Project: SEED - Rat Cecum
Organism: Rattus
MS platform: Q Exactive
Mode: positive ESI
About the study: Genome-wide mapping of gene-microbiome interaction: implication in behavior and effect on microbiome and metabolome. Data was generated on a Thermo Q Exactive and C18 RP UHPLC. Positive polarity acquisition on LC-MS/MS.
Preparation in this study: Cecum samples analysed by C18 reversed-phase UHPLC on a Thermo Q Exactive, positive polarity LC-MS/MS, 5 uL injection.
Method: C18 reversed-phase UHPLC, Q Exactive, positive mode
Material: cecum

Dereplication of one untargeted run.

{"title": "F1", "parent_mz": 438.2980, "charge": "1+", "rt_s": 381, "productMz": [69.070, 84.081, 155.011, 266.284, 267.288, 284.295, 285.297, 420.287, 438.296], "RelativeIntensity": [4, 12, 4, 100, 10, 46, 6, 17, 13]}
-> Lipid LPE O-16:1 (C21H44NO6P, [M+H]+), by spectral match.
Peaks: 84.081 C5H10N+; 155.011 C3H8O5P+; 266.284 C18H36N+; 284.295 C18H38NO+; 420.287 C21H43NO5P+; 438.296 C21H45NO6P+ precursor

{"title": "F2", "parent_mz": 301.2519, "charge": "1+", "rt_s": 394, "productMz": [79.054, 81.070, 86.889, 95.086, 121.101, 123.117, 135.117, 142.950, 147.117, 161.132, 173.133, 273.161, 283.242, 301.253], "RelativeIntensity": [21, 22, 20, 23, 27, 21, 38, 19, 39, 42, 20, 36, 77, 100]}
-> Ion formula C21H33O+; adduct and structure open. (p = 0.99).
Peaks: 79.054 C6H7+; 81.070 C6H9+; 95.086 C7H11+; 121.101 C9H13+; 123.117 C9H15+; 135.117 C10H15+; 147.117 C11H15+; 161.132 C12H17+; 173.133 C13H17+; 283.242 C21H31+; 301.253 C21H33O+ precursor

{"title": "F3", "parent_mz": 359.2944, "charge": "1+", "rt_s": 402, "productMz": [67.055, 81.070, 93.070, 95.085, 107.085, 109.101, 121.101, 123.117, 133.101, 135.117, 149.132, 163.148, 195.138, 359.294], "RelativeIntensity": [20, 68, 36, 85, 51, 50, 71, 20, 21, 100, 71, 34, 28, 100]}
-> Neutral formula C24H40O3 ([M+H-H2O]+); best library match Lithocholic acid, SMILES CC(CCC(=O)O)C1CCC2C3CCC4CC(O)CCC4(C)C3CCC12C. Compound class: Lipids and lipid-like molecules > Steroids and steroid derivatives.
Peaks: 67.055 C5H7+; 81.070 C6H9+; 93.070 C7H9+; 95.085 C7H11+; 107.085 C8H11+; 109.101 C8H13+; 121.101 C9H13+; 123.117 C9H15+; 133.101 C10H13+; 135.117 C10H15+; 149.132 C11H17+; 163.148 C12H19+; 195.138 C12H19O2+; 359.294 C24H39O2+ precursor

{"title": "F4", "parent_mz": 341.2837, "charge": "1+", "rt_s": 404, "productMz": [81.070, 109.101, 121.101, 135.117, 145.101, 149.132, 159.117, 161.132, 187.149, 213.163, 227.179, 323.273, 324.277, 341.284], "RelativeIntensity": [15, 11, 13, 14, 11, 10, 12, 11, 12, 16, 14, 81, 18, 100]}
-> Ion formula C24H37O+; adduct and structure open. Class: Steroids and steroid derivatives. (p = 1.00).
Ranked candidates: 4% CC(CCC=O)C1CCC2C3CCC4CC(O)CCC4(C)C3=CCC12C as [M+H-H2O]+; 3% CC(=O)CCCC1CCC2C3CC=C4CC(O)CCC4(C)C3CCC12C as [M+H-H2O]+; 3% Lithocholic acid, CC(CCC(=O)O)C1CCC2C3CCC4CC(O)CCC4(C)C3CCC12C as [M+H-2H2O]+; 90% other
Peaks: 81.070 C6H9+; 109.101 C8H13+; 121.101 C9H13+; 135.117 C10H15+; 145.101 C11H13+; 149.132 C11H17+; 159.117 C12H15+; 161.132 C12H17+; 187.149 C14H19+; 213.163 C16H21+; 227.179 C17H23+; 323.273 C24H35+; 341.284 C24H37O+ precursor

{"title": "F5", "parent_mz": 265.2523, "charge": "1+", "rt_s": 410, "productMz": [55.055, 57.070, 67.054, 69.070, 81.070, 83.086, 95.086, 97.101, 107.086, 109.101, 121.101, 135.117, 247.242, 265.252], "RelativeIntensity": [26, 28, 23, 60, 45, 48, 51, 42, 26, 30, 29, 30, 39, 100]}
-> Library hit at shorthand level: FA 18:1 | C18H34O2 | [M+H-H2O]+. Compound class: fatty acid.
Peaks: 55.055 C4H7+; 57.070 C4H9+; 67.054 C5H7+; 69.070 C5H9+; 81.070 C6H9+; 83.086 C6H11+; 95.086 C7H11+; 97.101 C7H13+; 107.086 C8H11+; 109.101 C8H13+; 121.101 C9H13+; 135.117 C10H15+; 247.242 C18H31+; 265.252 C18H33O+ precursor
